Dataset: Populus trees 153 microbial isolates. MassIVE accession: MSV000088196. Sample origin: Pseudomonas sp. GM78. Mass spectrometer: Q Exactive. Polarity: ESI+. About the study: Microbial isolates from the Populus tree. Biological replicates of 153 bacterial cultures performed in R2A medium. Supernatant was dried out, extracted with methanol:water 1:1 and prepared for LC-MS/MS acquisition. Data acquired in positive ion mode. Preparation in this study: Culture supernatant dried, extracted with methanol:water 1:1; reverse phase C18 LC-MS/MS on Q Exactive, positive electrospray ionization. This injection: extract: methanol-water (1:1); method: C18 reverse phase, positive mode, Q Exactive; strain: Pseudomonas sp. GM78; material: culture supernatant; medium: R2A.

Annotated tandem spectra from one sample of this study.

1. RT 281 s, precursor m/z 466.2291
(105.0547,0.06) C4H9O3+, (113.0597,0.01), (115.0755,0.01), (123.0805,0.01), (131.0705,0.01), (155.0704,1.00) C8H11O3+, (156.0737,0.05), (173.0810,0.36) C8H13O4+, (174.0846,0.02), (191.0915,0.18) C8H15O5+, (241.1072,0.10) C12H17O5+, (259.1178,0.34) C12H19O6+, (260.1216,0.02), (277.1283,0.14) C12H21O7+, (345.1548,0.05) C16H25O8+, (363.1648,0.01)
What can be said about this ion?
C20H36NO11+; most likely C20H32O11 as [M+NH4]+. No structure assigned. Class: Carboxylic acids and derivatives.
Chance of each structure for C20H32O11 [M+NH4]+: 38% CC(O)CC(=O)OC(C)CC(=O)OC(C)CC(=O)OC(C)CC(=O)OC(C)CC(=O)O; 62% something else

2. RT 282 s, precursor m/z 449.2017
(101.0598,0.03), (105.0546,0.09) C4H9O3+, (107.0857,0.02), (109.0648,0.03), (111.0807,0.03), (113.0598,0.03), (115.0754,0.04) C6H11O2+, (121.1011,0.02), (123.0805,0.10) C8H11O+, (125.0594,0.02), (137.0962,0.03), (139.0754,0.02), (155.0703,1.00) C8H11O3+, (156.0738,0.06), (169.0860,0.04), (173.0809,0.35) C8H13O4+, (174.0841,0.02), (191.0915,0.19) C8H15O5+, (241.1069,0.06) C12H17O5+, (259.1178,0.15) C12H19O6+, (277.1285,0.02), (385.9283,0.02)
Which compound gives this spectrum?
Ion formula C20H33O11+; adduct and structure open. Class: Carboxylic acids and derivatives.

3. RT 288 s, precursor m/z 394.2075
(101.0598,0.30) C5H9O2+, (102.0632,0.01), (105.0547,0.03), (119.0704,0.50) C5H11O3+, (120.0737,0.02), (123.0805,0.01), (131.0706,0.01), (155.0704,1.00) C8H11O3+, (156.0739,0.05), (173.0811,0.43) C8H13O4+, (174.0844,0.02), (187.0966,0.17) C9H15O4+, (191.0916,0.06) C8H15O5+, (205.1073,0.48) C9H17O5+, (206.1106,0.03), (217.1075,0.01), (241.1073,0.06), (259.1180,0.17) C12H19O6+, (260.1216,0.02), (273.1333,0.02), (291.1441,0.09) C13H23O7+
Best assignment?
C17H32NO9+; most likely C17H28O9 as [M+NH4]+. No structure assigned. Class: Carboxylic acids and derivatives.

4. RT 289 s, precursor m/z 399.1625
(127.0367,0.01), (195.0628,0.04) C8H12NaO4+, (209.0786,0.27) C9H14NaO4+, (210.0819,0.02), (213.0735,0.27) C8H14NaO5+, (214.0768,0.02), (295.1155,0.43) C13H20NaO6+, (296.1189,0.04), (299.1104,0.17) C12H20NaO7+, (300.1139,0.02), (399.1630,1.00) C17H28NaO9+ (precursor)
Best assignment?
C17H28NaO9+; most likely C17H28O9 as [M+Na]+. No structure assigned. Class: Carboxylic acids and derivatives.
Chance of each structure for C17H28O9 [M+Na]+: 20% COC(=O)CC(C)OC(=O)CC(C)OC(=O)CC(C)OC(=O)CC(C)O (in silico); 80% something else

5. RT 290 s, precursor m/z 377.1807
(101.0598,0.57) C5H9O2+, (105.0547,0.04), (113.0598,0.03), (115.0755,0.04), (119.0704,0.76) C5H11O3+, (121.1012,0.03), (123.0805,0.04), (131.0705,0.03), (137.1326,0.04) C10H17+, (155.0704,1.00) C8H11O3+, (156.0738,0.05), (161.1328,0.03), (162.0220,0.05), (164.0176,0.03), (169.0861,0.03), (173.0810,0.37) C8H13O4+, (179.1432,0.03), (187.0966,0.15) C9H15O4+, (191.0914,0.05) C8H15O5+, (205.1071,0.23) C9H17O5+, (241.1070,0.03), (259.1177,0.06) C12H19O6+
Which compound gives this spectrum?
C17H29O9+; most likely C17H28O9 as [M+H]+. No structure assigned.

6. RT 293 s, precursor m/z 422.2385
(101.0598,0.27) C5H9O2+, (109.0649,0.03), (111.0803,0.03), (113.0597,0.06) C6H9O2+, (115.0754,0.06) C6H11O2+, (119.0704,0.55) C5H11O3+, (123.0804,0.07) C8H11O+, (155.0704,1.00) C8H11O3+, (155.9014,0.03), (156.0738,0.06), (157.0861,0.03), (169.0861,0.04) C9H13O3+, (171.1024,0.03), (173.0810,0.43) C8H13O4+, (187.0966,0.19) C9H15O4+, (191.0915,0.07) C8H15O5+, (205.1073,0.78) C9H17O5+, (206.1107,0.04), (241.1074,0.08), (259.1179,0.27) C12H19O6+, (291.1439,0.21) C13H23O7+, (293.1361,0.03)
Best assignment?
C19H36NO9+; most likely C19H32O9 as [M+NH4]+. No structure assigned. Class: Carboxylic acids and derivatives.

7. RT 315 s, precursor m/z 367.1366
(113.9638,0.03), (115.9641,0.01), (195.0629,0.67) C8H12NaO4+, (196.0662,0.03), (281.0998,1.00) C12H18NaO6+ loss of C4H6O2, (282.1033,0.07), (367.1367,0.90) C16H24NaO8+ (precursor)
What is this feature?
Ion formula C16H24NaO8+; adduct and structure open.

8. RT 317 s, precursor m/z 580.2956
(101.0598,0.04) C5H9O2+, (107.0857,0.03), (109.1011,0.03), (111.0803,0.06) C7H11O+, (113.0596,0.08) C6H9O2+, (115.0754,0.06) C6H11O2+, (123.0803,0.12) C8H11O+, (137.0961,0.04), (139.0757,0.04), (155.0704,1.00) C8H11O3+, (156.0739,0.07), (169.0859,0.05) C9H13O3+, (173.0809,0.23) C8H13O4+, (191.0914,0.10) C8H15O5+, (215.2275,0.03), (233.1125,0.08), (241.1076,0.13) C12H17O5+, (259.1178,0.32) C12H19O6+, (277.1281,0.12) C12H21O7+, (345.1544,0.09) C16H25O8+, (363.1650,0.04) C16H27O9+, (372.1342,0.03)
Which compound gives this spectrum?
C26H46NO13+; most likely C26H42O13 as [M+NH4]+. No structure assigned. Class: Carboxylic acids and derivatives.
Chance of each structure for C26H42O13 [M+NH4]+: 13% CCOC(=O)CC(C)OC(=O)CC(C)OC(=O)CC(C)OC(=O)CC(C)OC(=O)CC(C)OC(=O)CC(C)O (in silico); 87% something else

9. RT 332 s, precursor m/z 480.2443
(101.0598,0.10) C5H9O2+, (105.0547,0.01), (113.0598,0.01), (119.0704,0.16) C5H11O3+, (123.0805,0.02), (131.0705,0.01), (155.0704,1.00) C8H11O3+, (156.0737,0.06), (173.0810,0.30) C8H13O4+, (174.0847,0.02), (187.0966,0.08) C9H15O4+, (191.0914,0.04) C8H15O5+, (205.1072,0.28) C9H17O5+, (206.1107,0.01), (241.1072,0.08) C12H17O5+, (259.1179,0.22) C12H19O6+, (260.1213,0.01), (273.1335,0.02), (291.1439,0.13) C13H23O7+, (292.1473,0.01), (345.1549,0.02), (377.1813,0.01)
Identity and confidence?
C21H38NO11+; most likely C21H34O11 as [M+NH4]+. No structure assigned. Class: Carboxylic acids and derivatives.
Chance of each structure for C21H34O11 [M+NH4]+: 13% COC(=O)CC(C)OC(=O)CC(C)OC(=O)CC(C)OC(=O)CC(C)OC(=O)CC(C)O (in silico); 87% something else

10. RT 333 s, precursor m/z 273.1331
(101.0598,1.00) C5H9O2+, (109.0647,0.05) C7H9O+, (111.0441,0.07) C6H7O2+, (111.0804,0.05) C7H11O+, (113.0598,0.04) C6H9O2+, (119.0703,0.06) C5H11O3+, (121.1012,0.04), (123.0803,0.07) C8H11O+, (155.0704,0.74) C8H11O3+, (156.0739,0.03), (164.9205,0.04), (167.1068,0.03), (187.0964,0.06) C9H15O4+ loss of C4H6O2, (190.9875,0.05), (193.1221,0.03), (195.1381,0.04), (209.1171,0.04), (211.1327,0.05) C12H19O3+ loss of CH2O3, (233.1129,0.03), (239.1277,0.04), (255.1231,0.04), (255.1590,0.07)
Which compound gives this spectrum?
C13H21O6+; most likely C13H20O6 as [M+H]+. No structure assigned.

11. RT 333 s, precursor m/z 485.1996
(101.0599,0.01), (115.0753,0.01), (123.0414,0.01), (123.0804,0.01), (131.0704,0.01), (137.0960,0.01), (195.0629,0.07) C8H12NaO4+, (209.0786,0.10) C9H14NaO4+, (210.0819,0.01), (213.0735,0.08) C8H14NaO5+, (224.8937,0.01), (281.0998,0.05) C12H18NaO6+, (295.1155,0.41) C13H20NaO6+, (296.1189,0.04), (299.1104,0.28) C12H20NaO7+, (300.1142,0.02), (351.3430,0.01), (381.1524,0.33) C17H26NaO8+, (382.1557,0.03), (385.1473,0.12) C16H26NaO9+, (386.1512,0.01), (485.1998,1.00) C21H34NaO11+ (precursor)
What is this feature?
C21H34NaO11+; most likely C21H34O11 as [M+Na]+. No structure assigned. Class: Carboxylic acids and derivatives.
Chance of each structure for C21H34O11 [M+Na]+: 23% COC(=O)CC(C)OC(=O)CC(C)OC(=O)CC(C)OC(=O)CC(C)OC(=O)CC(C)O (in silico); 77% something else

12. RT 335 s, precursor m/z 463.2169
(101.0599,0.28) C5H9O2+, (109.0650,0.05) C7H9O+, (109.1012,0.04), (111.0807,0.09) C7H11O+, (113.0598,0.13) C6H9O2+, (115.0755,0.07) C6H11O2+, (119.0704,0.26) C5H11O3+, (123.0806,0.22) C8H11O+, (125.0599,0.04) C7H9O2+, (139.0756,0.04), (155.0704,1.00) C8H11O3+, (169.0861,0.07) C9H13O3+, (171.1012,0.03), (173.0811,0.28) C8H13O4+, (181.1222,0.04), (187.0966,0.04) C9H15O4+, (205.1075,0.20) C9H17O5+, (259.1181,0.12) C12H19O6+, (291.1439,0.04), (298.7702,0.04), (352.9595,0.03), (384.9348,0.04)
Identity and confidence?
C21H35O11+; most likely C21H34O11 as [M+H]+. No structure assigned. Class: Carboxylic acids and derivatives. This ion alone may not settle the call.
